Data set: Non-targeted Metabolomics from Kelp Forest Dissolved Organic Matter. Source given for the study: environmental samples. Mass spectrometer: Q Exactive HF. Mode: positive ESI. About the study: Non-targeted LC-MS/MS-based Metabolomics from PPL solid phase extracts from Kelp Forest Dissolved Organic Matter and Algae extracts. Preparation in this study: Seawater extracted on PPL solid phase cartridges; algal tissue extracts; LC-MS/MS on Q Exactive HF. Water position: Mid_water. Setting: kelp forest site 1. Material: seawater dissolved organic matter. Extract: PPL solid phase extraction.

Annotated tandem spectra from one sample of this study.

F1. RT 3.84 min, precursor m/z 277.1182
132.0810:84[C9H10N+] 143.0857:90[C11H11+] 157.1011:77[C12H13+] 159.0928:144[C10H11N2+] 160.0757:999[C10H10NO+] 161.0963:78[C11H13O+] 171.0805:85[C12H11O+] 171.1166:71[C13H15+] 173.0958:78[C12H13O+] 175.1116:70[C12H15O+] 177.1031:107[C10H13N2O+] 187.1116:80[C13H15O+ (loss of CH2N2O3)] 189.0903:138 203.0824:924[C11H11N2O2+ (loss of C3H6O2)] 203.1058:73 217.0863:104[C13H13O3+ (loss of CH4N2O)] 227.0826:101[C13H11N2O2+ (loss of CH6O2)] 231.0997:72 243.1014:72 245.0909:110 259.1049:81 277.1160:333[C14H17N2O4+ precursor]
Annotation: The ion is C14H17N2O4+.

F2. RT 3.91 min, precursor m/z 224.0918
55.0185:56[C3H3O+] 93.0703:86[C7H9+] 97.0651:39 108.0811:110[C7H10N+] 119.0493:31 121.0650:55[C8H9O+] 122.0602:336[C7H8NO+] 136.0757:508[C8H10NO+ (loss of C3H4O3)] 150.0185:50[C7H4NO3+ (loss of C4H10O)] 150.0548:126[C8H8NO2+ (loss of C3H6O2)] 151.0754:66[C9H11O2+ (loss of C2H3NO2)] 154.0860:34 164.0704:587[C9H10NO2+ (loss of C2H4O2)] 164.1061:23 168.0662:59[C8H10NO3+ (loss of C3H4O)] 168.1019:249[C9H14NO2+ (loss of C2O2)] 170.0809:26 179.0705:70[C10H11O3+ (loss of CH3NO)] 182.0808:73[C9H12NO3+ (loss of C2H2O)] 192.0654:999[C10H10NO3+ (loss of CH4O)] 196.0968:963[C10H14NO3+ (loss of CO)] 224.0916:817[C11H14NO4+ precursor]
Annotation: The ion is C11H14NO4+.

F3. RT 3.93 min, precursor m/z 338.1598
74.0970:230[C4H12N+] 88.0398:999[C3H6NO2+] 93.0703:74[C7H9+] 173.0965:167[C12H13O+] 200.0700:143 216.1028:119[C13H14NO2+] 218.0821:76[C12H12NO3+] 228.0652:183 232.0964:120[C13H14NO3+] 246.0763:120 246.1136:82[C14H16NO3+ (loss of C3H8O3)] 260.0930:176[C14H14NO4+ (loss of C3H10O2)] 260.1293:99[C15H18NO3+ (loss of C2H6O3)] 274.1085:75[C15H16NO4+ (loss of C2H8O2)] 278.1009:101 278.1399:79[C15H20NO4+ (loss of C2H4O2)] 288.0870:202 292.1189:72[C15H18NO5+ (loss of C2H6O)] 306.0976:227 306.1350:103[C16H20NO5+ (loss of CH4O)] 306.2053:153 320.1146:133
Annotation: The ion is C17H24NO6+.

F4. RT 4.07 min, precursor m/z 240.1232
93.0703:27 95.0862:28 121.0648:81[C8H9O+] 123.0811:21 124.0761:31 134.0961:67[C9H12N+] 136.0752:42[C8H10NO+] 138.0911:21 152.0702:20 152.1071:166[C9H14NO+ (loss of C3H4O3)] 162.0913:999[C10H12NO+ (loss of C2H6O3)] 164.0711:27 166.0853:46 180.0632:45 180.1019:824[C10H14NO2+ (loss of C2H4O2)] 190.0857:48[C11H12NO2+ (loss of CH6O2)] 208.0612:27 208.0962:83[C11H14NO3+ (loss of CH4O)] 219.8013:28 222.0760:32 222.1125:601[C12H16NO3+ (loss of H2O)] 240.1232:227[C12H18NO4+ precursor]
Annotation: The ion is C12H18NO4+.

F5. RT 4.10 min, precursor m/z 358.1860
57.0341:100[C3H5O+] 57.0706:40 74.0970:302[C4H12N+] 79.0547:29 82.0293:45[C4H4NO+] 89.0603:67[C4H9O2+] 91.0549:25 93.0704:621[C7H9+] 95.0497:27 100.0398:691[C4H6NO2+] 105.0703:31 107.0859:39 121.1014:999[C9H13+] 132.0657:210[C5H10NO3+] 146.0450:422[C5H8NO4+] 149.0964:44[C10H13O+] 160.0610:27 178.0711:730[C6H12NO5+] 235.0959:28 263.0914:31 309.0980:25 323.1139:26
Annotation: The ion is C17H28NO7+.

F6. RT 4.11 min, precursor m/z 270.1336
121.0650:126[C8H9O+] 124.0755:84[C7H10NO+] 135.0806:243[C9H11O+] 136.0757:192[C8H10NO+] 146.0598:61[C9H8NO+] 150.0911:321[C9H12NO+] 160.0753:232[C10H10NO+] 161.0597:102[C10H9O2+] 163.0752:135[C10H11O2+] 164.0704:327[C9H10NO2+] 178.0863:999[C10H12NO2+ (loss of C3H8O3)] 188.0704:124[C11H10NO2+ (loss of C2H10O3)] 192.1007:145 196.0969:654[C10H14NO3+ (loss of C3H6O2)] 206.0813:718[C11H12NO3+ (loss of C2H8O2)] 210.0779:67 210.1125:499[C11H16NO3+ (loss of C2H4O2)] 220.0970:216[C12H14NO3+ (loss of CH6O2)] 224.1285:68[C12H18NO3+ (loss of CH2O2)] 238.1073:805[C12H16NO4+ (loss of CH4O)] 252.1233:307[C13H18NO4+ (loss of H2O)] 270.1320:280[C13H20NO5+ precursor]
Annotation: The ion is C13H20NO5+.

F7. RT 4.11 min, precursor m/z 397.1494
74.0971:487 81.0705:840[C6H9+] 93.0703:149[C7H9+] 99.0807:403[C6H11O+] 109.0651:718[C7H9O+] 141.0911:999[C8H13O2+] 172.0975:232 187.0750:153[C12H11O2+] 189.0905:162[C12H13O2+] 189.1232:302 203.0694:157 213.0904:183[C14H13O2+] 217.9993:174 227.0700:150 231.1009:173 241.0857:161 259.0963:203[C15H15O4+] 273.1125:162[C16H17O4+] 301.1075:193[C17H17O5+ (loss of C2H8O4)] 319.1168:190 365.1323:171 397.1458:231[C19H25O9+ precursor]
Annotation: Ion C19H25O9+, likely [M+H]+ of C19H24O9; structure open.

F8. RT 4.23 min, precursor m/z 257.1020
93.0703:73[C7H9+] 95.0496:72[C6H7O+] 105.0701:72[C8H9+] 109.0650:184[C7H9O+] 121.0652:185[C8H9O+] 137.0599:999[C8H9O2+] 149.0599:88[C9H9O2+] 151.0756:98[C9H11O2+] 155.0862:95 161.0961:76[C11H13O+ (loss of CH4O5)] 165.0549:764[C9H9O3+ (loss of C3H8O3)] 169.1015:121 179.0706:190[C10H11O3+ (loss of C2H6O3)] 183.0643:117 183.1169:92 193.0497:444[C10H9O4+ (loss of C2H8O2)] 197.0804:371[C10H13O4+ (loss of C2H4O2)] 197.0985:219 211.1113:90 212.1076:79 225.0756:941[C11H13O5+ (loss of CH4O)] 240.1016:114
Annotation: Ion C12H17O6+, likely [M+H]+ of C12H16O6; structure open.
